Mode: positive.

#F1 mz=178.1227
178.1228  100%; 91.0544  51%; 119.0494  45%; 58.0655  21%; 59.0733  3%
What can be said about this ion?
The ion is C11H16NO+. Estimated probability 1.00. tR 16.6 min.
Ranked candidates for C11H16NO [M]+: (3-formylphenyl)methyl-trimethylazanium, C[N+](C)(C)Cc1cccc(C=O)c1 0.34 | (2-formylphenyl)methyl-trimethylazanium, C[N+](C)(C)Cc1ccccc1C=O 0.27 | trimethyl(phenacyl)azanium, C[N+](C)(C)CC(=O)c1ccccc1 0.16 | (4-formylphenyl)methyl-trimethylazanium, C[N+](C)(C)Cc1ccc(C=O)cc1 0.04 | not listed 0.19

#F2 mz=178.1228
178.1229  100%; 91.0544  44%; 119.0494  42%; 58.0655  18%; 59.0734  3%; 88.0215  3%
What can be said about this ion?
The ion is C11H16NO+. Likely class: Benzene and substituted derivatives. Estimated probability 1.00. tR 17.7 min.
Ranked candidates for C11H16NO [M]+: (3-formylphenyl)methyl-trimethylazanium, C[N+](C)(C)Cc1cccc(C=O)c1 0.34 | (2-formylphenyl)methyl-trimethylazanium, C[N+](C)(C)Cc1ccccc1C=O 0.27 | trimethyl(phenacyl)azanium, C[N+](C)(C)CC(=O)c1ccccc1 0.16 | (4-formylphenyl)methyl-trimethylazanium, C[N+](C)(C)Cc1ccc(C=O)cc1 0.04 | not listed 0.19

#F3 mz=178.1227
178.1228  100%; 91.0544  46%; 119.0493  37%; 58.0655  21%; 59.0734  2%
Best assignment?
The ion is C11H16NO+. Estimated probability 1.00. tR 16.9 min.
Ranked candidates for C11H16NO [M]+: (3-formylphenyl)methyl-trimethylazanium, C[N+](C)(C)Cc1cccc(C=O)c1 0.34 | (2-formylphenyl)methyl-trimethylazanium, C[N+](C)(C)Cc1ccccc1C=O 0.27 | trimethyl(phenacyl)azanium, C[N+](C)(C)CC(=O)c1ccccc1 0.16 | (4-formylphenyl)methyl-trimethylazanium, C[N+](C)(C)Cc1ccc(C=O)cc1 0.04 | not listed 0.19

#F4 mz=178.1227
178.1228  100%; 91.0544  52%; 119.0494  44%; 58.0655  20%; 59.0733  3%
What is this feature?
The ion is C11H16NO+. Estimated probability 1.00. tR 15.8 min.
Ranked candidates for C11H16NO [M]+: (3-formylphenyl)methyl-trimethylazanium, C[N+](C)(C)Cc1cccc(C=O)c1 0.34 | (2-formylphenyl)methyl-trimethylazanium, C[N+](C)(C)Cc1ccccc1C=O 0.27 | trimethyl(phenacyl)azanium, C[N+](C)(C)CC(=O)c1ccccc1 0.16 | (4-formylphenyl)methyl-trimethylazanium, C[N+](C)(C)Cc1ccc(C=O)cc1 0.04 | not listed 0.19

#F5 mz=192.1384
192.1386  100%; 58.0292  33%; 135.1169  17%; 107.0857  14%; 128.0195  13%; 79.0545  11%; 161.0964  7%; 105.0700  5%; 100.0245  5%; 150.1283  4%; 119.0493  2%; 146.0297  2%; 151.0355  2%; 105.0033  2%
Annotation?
Likely formula C12H17NO ([M+H]+, ion C12H18NO+). Likely class: Benzene and substituted derivatives. Estimated probability 0.97. tR 17.0 min.
Ranked candidates for C12H17NO [M+H]+: 3,4-diethyl-N-methylbenzamide, CCc1ccc(C(=O)NC)cc1CC 0.08 | 3,5-diethyl-N-methylbenzamide, CCc1cc(CC)cc(C(=O)NC)c1 0.06 | not listed 0.86

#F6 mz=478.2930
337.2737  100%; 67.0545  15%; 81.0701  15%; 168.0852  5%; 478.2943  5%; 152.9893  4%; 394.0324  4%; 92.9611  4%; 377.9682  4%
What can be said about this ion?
[M+H]+ of LPE 18:2, C23H44NO7P (rule-based lipid annotation). tR 17.7 min.

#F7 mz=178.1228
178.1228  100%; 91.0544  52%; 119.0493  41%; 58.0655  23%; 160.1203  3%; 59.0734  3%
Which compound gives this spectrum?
The ion is C11H16NO+. Estimated probability 1.00. tR 17.2 min.
Ranked candidates for C11H16NO [M]+: (3-formylphenyl)methyl-trimethylazanium, C[N+](C)(C)Cc1cccc(C=O)c1 0.34 | (2-formylphenyl)methyl-trimethylazanium, C[N+](C)(C)Cc1ccccc1C=O 0.27 | trimethyl(phenacyl)azanium, C[N+](C)(C)CC(=O)c1ccccc1 0.16 | (4-formylphenyl)methyl-trimethylazanium, C[N+](C)(C)Cc1ccc(C=O)cc1 0.04 | not listed 0.19

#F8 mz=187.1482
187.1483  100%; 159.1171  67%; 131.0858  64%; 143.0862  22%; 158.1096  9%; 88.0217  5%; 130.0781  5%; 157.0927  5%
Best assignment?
The ion is C14H19+. Estimated probability 0.99. tR 17.6 min.

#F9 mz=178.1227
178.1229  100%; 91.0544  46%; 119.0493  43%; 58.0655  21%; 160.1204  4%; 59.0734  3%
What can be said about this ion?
The ion is C11H16NO+. Estimated probability 1.00. tR 16.1 min.
Ranked candidates for C11H16NO [M]+: (3-formylphenyl)methyl-trimethylazanium, C[N+](C)(C)Cc1cccc(C=O)c1 0.34 | (2-formylphenyl)methyl-trimethylazanium, C[N+](C)(C)Cc1ccccc1C=O 0.27 | trimethyl(phenacyl)azanium, C[N+](C)(C)CC(=O)c1ccccc1 0.16 | (4-formylphenyl)methyl-trimethylazanium, C[N+](C)(C)Cc1ccc(C=O)cc1 0.04 | not listed 0.19

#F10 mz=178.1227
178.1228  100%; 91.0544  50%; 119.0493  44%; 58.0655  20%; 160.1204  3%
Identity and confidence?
The ion is C11H16NO+. Estimated probability 1.00. tR 17.0 min.
Ranked candidates for C11H16NO [M]+: (3-formylphenyl)methyl-trimethylazanium, C[N+](C)(C)Cc1cccc(C=O)c1 0.34 | (2-formylphenyl)methyl-trimethylazanium, C[N+](C)(C)Cc1ccccc1C=O 0.27 | trimethyl(phenacyl)azanium, C[N+](C)(C)CC(=O)c1ccccc1 0.16 | (4-formylphenyl)methyl-trimethylazanium, C[N+](C)(C)Cc1ccc(C=O)cc1 0.04 | not listed 0.19

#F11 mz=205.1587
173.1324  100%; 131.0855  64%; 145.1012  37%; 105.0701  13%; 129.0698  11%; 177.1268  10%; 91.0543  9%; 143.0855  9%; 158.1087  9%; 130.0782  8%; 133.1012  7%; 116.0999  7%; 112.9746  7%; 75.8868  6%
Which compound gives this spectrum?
The ion is C14H21O+. Estimated probability 1.00. tR 17.5 min.

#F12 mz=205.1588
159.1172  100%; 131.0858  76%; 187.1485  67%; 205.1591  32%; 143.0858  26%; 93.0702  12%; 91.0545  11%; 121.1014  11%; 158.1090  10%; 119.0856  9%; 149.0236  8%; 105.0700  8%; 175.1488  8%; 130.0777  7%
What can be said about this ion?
The ion is C14H21O+. Estimated probability 1.00. tR 17.7 min.

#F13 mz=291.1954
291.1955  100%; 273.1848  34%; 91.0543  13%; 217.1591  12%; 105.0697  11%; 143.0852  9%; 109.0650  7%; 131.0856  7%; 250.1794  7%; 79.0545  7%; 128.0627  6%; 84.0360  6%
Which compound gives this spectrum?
The ion is C18H27O3+. Estimated probability 0.99. tR 16.8 min.
Ranked candidates for C18H26O3 [M+H]+: CC12C(O)CCC1C1CCC3=CC(=O)CCC3C1CC2O 0.23 | CC1OC(O)C2(C)CCC3C4CCC(=O)C=C4CCC3C12 0.07 | CC12CC(O)C3C4CCC(=O)C=C4CCC3C1CCC2O 0.06 | CC12CCC3C4CCC(=O)C=C4C(O)CC3C1CCC2O 0.06 | not listed 0.58

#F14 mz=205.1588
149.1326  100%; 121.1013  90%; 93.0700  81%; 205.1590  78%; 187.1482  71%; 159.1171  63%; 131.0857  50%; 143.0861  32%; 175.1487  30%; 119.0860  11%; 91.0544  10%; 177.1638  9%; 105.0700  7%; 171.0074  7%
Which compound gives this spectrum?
The ion is C14H21O+. Estimated probability 1.00. tR 17.1 min.

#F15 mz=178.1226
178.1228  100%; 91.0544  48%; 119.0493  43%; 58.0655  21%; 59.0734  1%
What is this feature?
The ion is C11H16NO+. Likely class: Benzene and substituted derivatives. Estimated probability 1.00. tR 17.4 min.
Ranked candidates for C11H16NO [M]+: (3-formylphenyl)methyl-trimethylazanium, C[N+](C)(C)Cc1cccc(C=O)c1 0.34 | (2-formylphenyl)methyl-trimethylazanium, C[N+](C)(C)Cc1ccccc1C=O 0.27 | trimethyl(phenacyl)azanium, C[N+](C)(C)CC(=O)c1ccccc1 0.16 | (4-formylphenyl)methyl-trimethylazanium, C[N+](C)(C)Cc1ccc(C=O)cc1 0.04 | not listed 0.19

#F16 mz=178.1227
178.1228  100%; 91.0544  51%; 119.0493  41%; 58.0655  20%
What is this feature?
The ion is C11H16NO+. Estimated probability 1.00. tR 15.2 min.
Ranked candidates for C11H16NO [M]+: (3-formylphenyl)methyl-trimethylazanium, C[N+](C)(C)Cc1cccc(C=O)c1 0.34 | (2-formylphenyl)methyl-trimethylazanium, C[N+](C)(C)Cc1ccccc1C=O 0.27 | trimethyl(phenacyl)azanium, C[N+](C)(C)CC(=O)c1ccccc1 0.16 | (4-formylphenyl)methyl-trimethylazanium, C[N+](C)(C)Cc1ccc(C=O)cc1 0.04 | not listed 0.19

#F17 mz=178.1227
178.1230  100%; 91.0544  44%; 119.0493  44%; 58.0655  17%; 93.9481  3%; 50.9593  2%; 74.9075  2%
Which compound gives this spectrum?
The ion is C11H16NO+. Estimated probability 1.00. tR 16.2 min.
Ranked candidates for C11H16NO [M]+: (3-formylphenyl)methyl-trimethylazanium, C[N+](C)(C)Cc1cccc(C=O)c1 0.34 | (2-formylphenyl)methyl-trimethylazanium, C[N+](C)(C)Cc1ccccc1C=O 0.27 | trimethyl(phenacyl)azanium, C[N+](C)(C)CC(=O)c1ccccc1 0.16 | (4-formylphenyl)methyl-trimethylazanium, C[N+](C)(C)Cc1ccc(C=O)cc1 0.04 | not listed 0.19

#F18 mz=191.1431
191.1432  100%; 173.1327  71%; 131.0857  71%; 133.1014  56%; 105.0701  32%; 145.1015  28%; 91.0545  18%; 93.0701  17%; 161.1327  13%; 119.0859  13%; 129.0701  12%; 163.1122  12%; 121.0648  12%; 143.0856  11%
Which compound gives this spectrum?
The ion is C13H19O+. Estimated probability 1.00. tR 17.5 min.

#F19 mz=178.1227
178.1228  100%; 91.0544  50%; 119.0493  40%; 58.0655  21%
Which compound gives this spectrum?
The ion is C11H16NO+. Estimated probability 1.00. tR 16.7 min.
Ranked candidates for C11H16NO [M]+: (3-formylphenyl)methyl-trimethylazanium, C[N+](C)(C)Cc1cccc(C=O)c1 0.34 | (2-formylphenyl)methyl-trimethylazanium, C[N+](C)(C)Cc1ccccc1C=O 0.27 | trimethyl(phenacyl)azanium, C[N+](C)(C)CC(=O)c1ccccc1 0.16 | (4-formylphenyl)methyl-trimethylazanium, C[N+](C)(C)Cc1ccc(C=O)cc1 0.04 | not listed 0.19

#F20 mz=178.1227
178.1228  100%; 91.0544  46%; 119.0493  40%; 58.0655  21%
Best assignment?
The ion is C11H16NO+. Likely class: Benzene and substituted derivatives. Estimated probability 1.00. tR 15.5 min.
Ranked candidates for C11H16NO [M]+: (3-formylphenyl)methyl-trimethylazanium, C[N+](C)(C)Cc1cccc(C=O)c1 0.34 | (2-formylphenyl)methyl-trimethylazanium, C[N+](C)(C)Cc1ccccc1C=O 0.27 | trimethyl(phenacyl)azanium, C[N+](C)(C)CC(=O)c1ccccc1 0.16 | (4-formylphenyl)methyl-trimethylazanium, C[N+](C)(C)Cc1ccc(C=O)cc1 0.04 | not listed 0.19

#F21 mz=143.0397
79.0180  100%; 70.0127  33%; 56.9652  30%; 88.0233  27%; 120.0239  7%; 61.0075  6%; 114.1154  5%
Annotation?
No annotation. tR 15.5 min.

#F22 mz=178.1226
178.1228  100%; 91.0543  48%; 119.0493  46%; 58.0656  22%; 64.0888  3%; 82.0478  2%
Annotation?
The ion is C11H16NO+. Estimated probability 1.00. tR 16.3 min.
Ranked candidates for C11H16NO [M]+: (3-formylphenyl)methyl-trimethylazanium, C[N+](C)(C)Cc1cccc(C=O)c1 0.34 | (2-formylphenyl)methyl-trimethylazanium, C[N+](C)(C)Cc1ccccc1C=O 0.27 | trimethyl(phenacyl)azanium, C[N+](C)(C)CC(=O)c1ccccc1 0.16 | (4-formylphenyl)methyl-trimethylazanium, C[N+](C)(C)Cc1ccc(C=O)cc1 0.04 | not listed 0.19

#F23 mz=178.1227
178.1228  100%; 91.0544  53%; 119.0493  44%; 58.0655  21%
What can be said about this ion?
The ion is C11H16NO+. Likely class: Benzene and substituted derivatives. Estimated probability 1.00. tR 15.9 min.
Ranked candidates for C11H16NO [M]+: (3-formylphenyl)methyl-trimethylazanium, C[N+](C)(C)Cc1cccc(C=O)c1 0.34 | (2-formylphenyl)methyl-trimethylazanium, C[N+](C)(C)Cc1ccccc1C=O 0.27 | trimethyl(phenacyl)azanium, C[N+](C)(C)CC(=O)c1ccccc1 0.16 | (4-formylphenyl)methyl-trimethylazanium, C[N+](C)(C)Cc1ccc(C=O)cc1 0.04 | not listed 0.19

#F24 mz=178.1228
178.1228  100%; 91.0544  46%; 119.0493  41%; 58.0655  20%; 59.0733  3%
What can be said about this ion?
The ion is C11H16NO+. Likely class: Benzene and substituted derivatives. Estimated probability 1.00. tR 15.6 min.
Ranked candidates for C11H16NO [M]+: (3-formylphenyl)methyl-trimethylazanium, C[N+](C)(C)Cc1cccc(C=O)c1 0.34 | (2-formylphenyl)methyl-trimethylazanium, C[N+](C)(C)Cc1ccccc1C=O 0.27 | trimethyl(phenacyl)azanium, C[N+](C)(C)CC(=O)c1ccccc1 0.16 | (4-formylphenyl)methyl-trimethylazanium, C[N+](C)(C)Cc1ccc(C=O)cc1 0.04 | not listed 0.19

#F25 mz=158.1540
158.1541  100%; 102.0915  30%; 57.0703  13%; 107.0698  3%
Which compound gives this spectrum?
Likely formula C9H19NO ([M+H]+, ion C9H20NO+). Estimated probability 0.97. tR 17.0 min.

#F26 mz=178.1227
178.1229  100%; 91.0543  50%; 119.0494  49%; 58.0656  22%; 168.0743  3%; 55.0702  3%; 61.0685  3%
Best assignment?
The ion is C11H16NO+. Estimated probability 1.00. tR 17.6 min.
Ranked candidates for C11H16NO [M]+: (3-formylphenyl)methyl-trimethylazanium, C[N+](C)(C)Cc1cccc(C=O)c1 0.34 | (2-formylphenyl)methyl-trimethylazanium, C[N+](C)(C)Cc1ccccc1C=O 0.27 | trimethyl(phenacyl)azanium, C[N+](C)(C)CC(=O)c1ccccc1 0.16 | (4-formylphenyl)methyl-trimethylazanium, C[N+](C)(C)Cc1ccc(C=O)cc1 0.04 | not listed 0.19

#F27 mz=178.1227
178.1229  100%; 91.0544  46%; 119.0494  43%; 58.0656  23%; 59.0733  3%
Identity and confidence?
The ion is C11H16NO+. Likely class: Benzene and substituted derivatives. Estimated probability 1.00. tR 15.1 min.
Ranked candidates for C11H16NO [M]+: (3-formylphenyl)methyl-trimethylazanium, C[N+](C)(C)Cc1cccc(C=O)c1 0.34 | (2-formylphenyl)methyl-trimethylazanium, C[N+](C)(C)Cc1ccccc1C=O 0.27 | trimethyl(phenacyl)azanium, C[N+](C)(C)CC(=O)c1ccccc1 0.16 | (4-formylphenyl)methyl-trimethylazanium, C[N+](C)(C)Cc1ccc(C=O)cc1 0.04 | not listed 0.19

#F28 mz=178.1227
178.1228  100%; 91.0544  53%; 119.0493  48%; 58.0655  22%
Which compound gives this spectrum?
The ion is C11H16NO+. Likely class: Benzene and substituted derivatives. Estimated probability 1.00. tR 15.4 min.
Ranked candidates for C11H16NO [M]+: (3-formylphenyl)methyl-trimethylazanium, C[N+](C)(C)Cc1cccc(C=O)c1 0.34 | (2-formylphenyl)methyl-trimethylazanium, C[N+](C)(C)Cc1ccccc1C=O 0.27 | trimethyl(phenacyl)azanium, C[N+](C)(C)CC(=O)c1ccccc1 0.16 | (4-formylphenyl)methyl-trimethylazanium, C[N+](C)(C)Cc1ccc(C=O)cc1 0.04 | not listed 0.19

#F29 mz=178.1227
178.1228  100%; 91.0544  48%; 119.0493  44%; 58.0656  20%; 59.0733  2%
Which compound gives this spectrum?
The ion is C11H16NO+. Likely class: Benzene and substituted derivatives. Estimated probability 1.00. tR 16.5 min.
Ranked candidates for C11H16NO [M]+: (3-formylphenyl)methyl-trimethylazanium, C[N+](C)(C)Cc1cccc(C=O)c1 0.34 | (2-formylphenyl)methyl-trimethylazanium, C[N+](C)(C)Cc1ccccc1C=O 0.27 | trimethyl(phenacyl)azanium, C[N+](C)(C)CC(=O)c1ccccc1 0.16 | (4-formylphenyl)methyl-trimethylazanium, C[N+](C)(C)Cc1ccc(C=O)cc1 0.04 | not listed 0.19

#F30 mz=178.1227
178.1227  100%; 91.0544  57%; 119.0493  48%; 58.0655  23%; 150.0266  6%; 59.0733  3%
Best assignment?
The ion is C11H16NO+. Estimated probability 1.00. tR 17.3 min.
Ranked candidates for C11H16NO [M]+: (3-formylphenyl)methyl-trimethylazanium, C[N+](C)(C)Cc1cccc(C=O)c1 0.34 | (2-formylphenyl)methyl-trimethylazanium, C[N+](C)(C)Cc1ccccc1C=O 0.27 | trimethyl(phenacyl)azanium, C[N+](C)(C)CC(=O)c1ccccc1 0.16 | (4-formylphenyl)methyl-trimethylazanium, C[N+](C)(C)Cc1ccc(C=O)cc1 0.04 | not listed 0.19

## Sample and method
Organism or sample type: Camellia sinensis
Acquired on: Thermo Q-Exactive Focus
This injection: factory: Hunan Baishaxi Tea Factory Co. Ltd; treatment: Tian-jian tea; time: 1 years storage; material: dark tea leaves
Dataset: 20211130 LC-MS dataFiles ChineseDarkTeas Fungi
